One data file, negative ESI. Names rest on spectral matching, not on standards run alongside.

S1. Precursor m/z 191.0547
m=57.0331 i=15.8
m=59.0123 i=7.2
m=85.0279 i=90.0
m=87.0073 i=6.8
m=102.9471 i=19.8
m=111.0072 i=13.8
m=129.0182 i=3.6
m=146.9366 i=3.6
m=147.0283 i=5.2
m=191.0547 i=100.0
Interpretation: Ion formula C7H11O6-; adduct and structure open. RT 519 s. Collision energy 30.
Assigned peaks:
191.0547 C7H11O6- (precursor)
147.0283 C5H7O5- loss of C2H4O
111.0072 C5H3O3- loss of C2H8O3
87.0073 C3H3O3-
85.0279 C4H5O2-
59.0123 C2H3O2-
57.0331 C3H5O-

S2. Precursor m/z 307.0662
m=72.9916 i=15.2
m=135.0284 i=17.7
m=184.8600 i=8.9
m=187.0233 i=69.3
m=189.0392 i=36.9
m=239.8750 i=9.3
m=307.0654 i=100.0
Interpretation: Ion formula C11H15O10-; adduct and structure open. Another ion of the same compound would help confirm this. RT 512 s. Collision energy 30.
Assigned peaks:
307.0654 C11H15O10- (precursor)
189.0392 C7H9O6-
187.0233 C7H7O6-
135.0284 C4H7O5-
72.9916 C2HO3-

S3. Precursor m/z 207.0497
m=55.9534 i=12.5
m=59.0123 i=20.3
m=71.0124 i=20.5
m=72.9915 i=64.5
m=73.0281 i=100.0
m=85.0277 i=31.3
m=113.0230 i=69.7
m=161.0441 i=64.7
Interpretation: Ion formula C7H11O7-; adduct and structure open. RT 510 s. Collision energy 30.
Assigned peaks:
161.0441 C6H9O5- loss of CH2O2
113.0230 C5H5O3- loss of C2H6O4
85.0277 C4H5O2-
73.0281 C3H5O2-
72.9915 C2HO3-
71.0124 C3H3O2-
59.0123 C2H3O2-

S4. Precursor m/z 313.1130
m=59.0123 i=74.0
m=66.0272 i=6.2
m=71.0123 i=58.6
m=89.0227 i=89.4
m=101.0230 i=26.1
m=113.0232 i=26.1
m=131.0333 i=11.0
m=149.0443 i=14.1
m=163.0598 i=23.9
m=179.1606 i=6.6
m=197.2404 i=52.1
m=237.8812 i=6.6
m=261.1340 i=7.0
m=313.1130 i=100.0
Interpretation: Ion C11H21O10-, likely [M-H]- of C11H22O10; structure open. RT 513 s. Collision energy 30.
Assigned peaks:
313.1130 C11H21O10- (precursor)
163.0598 C6H11O5-
149.0443 C5H9O5-
131.0333 C5H7O4-
113.0232 C5H5O3-
101.0230 C4H5O3-
89.0227 C3H5O3-
71.0123 C3H3O2-
59.0123 C2H3O2-
Candidates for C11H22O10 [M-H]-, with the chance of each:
OCC(O)C(O)C(OC1OCC(O)C(O)C1O)C(O)CO (in silico): 0.05
OCC(O)C(O)C(O)C(O)COC1OCC(O)C(O)C1O: 0.05
not listed: 0.90

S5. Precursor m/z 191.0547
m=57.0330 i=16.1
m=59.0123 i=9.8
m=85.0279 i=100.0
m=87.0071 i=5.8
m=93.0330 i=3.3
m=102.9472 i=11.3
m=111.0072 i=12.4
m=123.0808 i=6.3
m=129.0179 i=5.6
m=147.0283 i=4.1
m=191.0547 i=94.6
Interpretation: [M-H]- of C7H12O6. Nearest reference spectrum Quinic acid, O=C(O)C1(O)CC(O)C(O)C(O)C1; the fit is partial, so an isomer is as likely. Compound class: Organic oxygen compounds / Organooxygen compounds. RT 512 s. Collision energy 30.
Assigned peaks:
191.0547 C7H11O6- (precursor)
93.0330 C6H5O- loss of CH6O5
87.0071 C3H3O3-
85.0279 C4H5O2-
59.0123 C2H3O2-

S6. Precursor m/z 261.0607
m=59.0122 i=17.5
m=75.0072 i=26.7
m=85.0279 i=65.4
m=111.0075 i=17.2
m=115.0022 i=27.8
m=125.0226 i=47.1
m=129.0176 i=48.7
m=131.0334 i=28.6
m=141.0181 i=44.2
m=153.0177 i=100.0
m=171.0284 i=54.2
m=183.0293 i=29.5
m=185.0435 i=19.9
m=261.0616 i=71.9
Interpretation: Ion C10H13O8-, likely [M-H]- of C10H14O8; structure open. RT 515 s. Collision energy 30.
Assigned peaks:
261.0616 C10H13O8- (precursor)
185.0435 C8H9O5- loss of C2H4O3
183.0293 C8H7O5- loss of C2H6O3
171.0284 C7H7O5- loss of C3H6O3
153.0177 C7H5O4-
141.0181 C6H5O4-
131.0334 C5H7O4-
129.0176 C5H5O4-
125.0226 C6H5O3-
115.0022 C4H3O4-
111.0075 C5H3O3-
85.0279 C4H5O2-
75.0072 C2H3O3-
59.0122 C2H3O2-

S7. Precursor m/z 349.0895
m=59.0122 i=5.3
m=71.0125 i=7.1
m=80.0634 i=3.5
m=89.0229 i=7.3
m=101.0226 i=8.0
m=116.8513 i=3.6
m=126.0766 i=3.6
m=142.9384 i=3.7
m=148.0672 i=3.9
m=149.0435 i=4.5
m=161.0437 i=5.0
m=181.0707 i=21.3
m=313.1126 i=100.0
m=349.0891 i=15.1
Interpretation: Ion C11H22ClO10-, likely [M+Cl]- of C11H22O10; structure open. RT 517 s. Collision energy 30.
Assigned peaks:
349.0891 C11H22ClO10- (precursor)
313.1126 C11H21O10- loss of HCl
181.0707 C6H13O6-
161.0437 C6H9O5-
149.0435 C5H9O5-
101.0226 C4H5O3-
89.0229 C3H5O3-
71.0125 C3H3O2-
59.0122 C2H3O2-
Candidates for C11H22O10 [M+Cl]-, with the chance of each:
OCC(O)C(O)C(O)COC1OC(CO)C(O)C(O)C1O: 0.08
OCC(O)C(O)C(CO)OC1OC(C(O)CO)C(O)C1O: 0.03
not listed: 0.89

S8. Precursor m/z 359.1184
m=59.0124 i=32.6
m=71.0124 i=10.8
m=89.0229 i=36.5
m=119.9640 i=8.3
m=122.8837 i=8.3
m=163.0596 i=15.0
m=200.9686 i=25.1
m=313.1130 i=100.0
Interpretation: Ion formula C12H23O12-; adduct and structure open. RT 510 s. Collision energy 30.
Assigned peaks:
313.1130 C11H21O10- loss of CH2O2
163.0596 C6H11O5-
89.0229 C3H5O3-
71.0124 C3H3O2-
59.0124 C2H3O2-

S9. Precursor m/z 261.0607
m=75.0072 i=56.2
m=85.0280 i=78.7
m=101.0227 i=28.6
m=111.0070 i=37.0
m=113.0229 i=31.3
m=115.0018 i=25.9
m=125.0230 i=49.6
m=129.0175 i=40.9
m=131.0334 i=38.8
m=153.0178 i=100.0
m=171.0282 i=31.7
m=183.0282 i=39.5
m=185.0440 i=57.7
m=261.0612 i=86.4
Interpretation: Ion C10H13O8-, likely [M-H]- of C10H14O8; structure open. RT 518 s. Collision energy 30.
Assigned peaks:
261.0612 C10H13O8- (precursor)
185.0440 C8H9O5- loss of C2H4O3
183.0282 C8H7O5- loss of C2H6O3
171.0282 C7H7O5- loss of C3H6O3
153.0178 C7H5O4-
131.0334 C5H7O4-
129.0175 C5H5O4-
125.0230 C6H5O3-
115.0018 C4H3O4-
113.0229 C5H5O3-
111.0070 C5H3O3-
101.0227 C4H5O3-
85.0280 C4H5O2-
75.0072 C2H3O3-

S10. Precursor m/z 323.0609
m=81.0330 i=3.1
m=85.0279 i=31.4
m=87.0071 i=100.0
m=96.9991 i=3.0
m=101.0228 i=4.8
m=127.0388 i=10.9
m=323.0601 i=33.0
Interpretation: Ion C11H15O11-, likely [M-H]- of C11H16O11; structure open. RT 519 s. Collision energy 30.
Assigned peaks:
323.0601 C11H15O11- (precursor)
127.0388 C6H7O3-
101.0228 C4H5O3-
87.0071 C3H3O3-
85.0279 C4H5O2-
Candidates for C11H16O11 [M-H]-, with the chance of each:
O=C(O)CC(O)(CC(=O)C(=O)C(O)C(O)C(O)CO)C(=O)O (in silico): 0.06
CC(=O)C(=O)OOC(=O)CC1(O)OC(CO)C(O)C(O)C1O: 0.05
not listed: 0.89

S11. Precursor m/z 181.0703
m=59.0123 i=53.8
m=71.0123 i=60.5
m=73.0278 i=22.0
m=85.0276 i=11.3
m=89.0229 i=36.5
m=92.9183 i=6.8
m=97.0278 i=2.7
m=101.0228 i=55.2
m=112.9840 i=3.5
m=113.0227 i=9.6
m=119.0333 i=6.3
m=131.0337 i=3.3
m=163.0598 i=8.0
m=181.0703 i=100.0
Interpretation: Level 3: C6H14O6 | [M-H]- | Mannitol or isomer | C(O)(C(O)CO)C(O)C(O)CO. Class: Organic oxygen compounds > Organooxygen compounds. Possibly an in-source product of S7. RT 519 s. Collision energy 30.
Assigned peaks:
181.0703 C6H13O6- (precursor)
163.0598 C6H11O5- loss of H2O
131.0337 C5H7O4- loss of CH6O2
119.0333 C4H7O4- loss of C2H6O2
113.0227 C5H5O3- loss of CH8O3
101.0228 C4H5O3- loss of C2H8O3
89.0229 C3H5O3- loss of C3H8O3
85.0276 C4H5O2- loss of C2H8O4
73.0278 C3H5O2-
71.0123 C3H3O2-
59.0123 C2H3O2-

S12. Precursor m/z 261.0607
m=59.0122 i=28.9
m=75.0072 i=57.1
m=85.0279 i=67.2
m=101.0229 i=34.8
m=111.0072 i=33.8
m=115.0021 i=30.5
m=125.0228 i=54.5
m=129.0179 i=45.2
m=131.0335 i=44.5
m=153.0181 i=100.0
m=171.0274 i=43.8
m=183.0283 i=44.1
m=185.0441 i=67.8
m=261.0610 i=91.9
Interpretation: Ion C10H13O8-, likely [M-H]- of C10H14O8; structure open. RT 522 s. Collision energy 30.
Assigned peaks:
261.0610 C10H13O8- (precursor)
185.0441 C8H9O5- loss of C2H4O3
183.0283 C8H7O5- loss of C2H6O3
171.0274 C7H7O5- loss of C3H6O3
153.0181 C7H5O4-
131.0335 C5H7O4-
129.0179 C5H5O4-
125.0228 C6H5O3-
115.0021 C4H3O4-
111.0072 C5H3O3-
101.0229 C4H5O3-
85.0279 C4H5O2-
75.0072 C2H3O3-
59.0122 C2H3O2-

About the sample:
Source: Homo sapiens
Instrument: Thermo Q Exactive Plus Orbitrap
Method: HILIC, negative mode
Time: time point 6
Material: jejunum lumen supernatant
Sample metadata: factor: Time point 6
Data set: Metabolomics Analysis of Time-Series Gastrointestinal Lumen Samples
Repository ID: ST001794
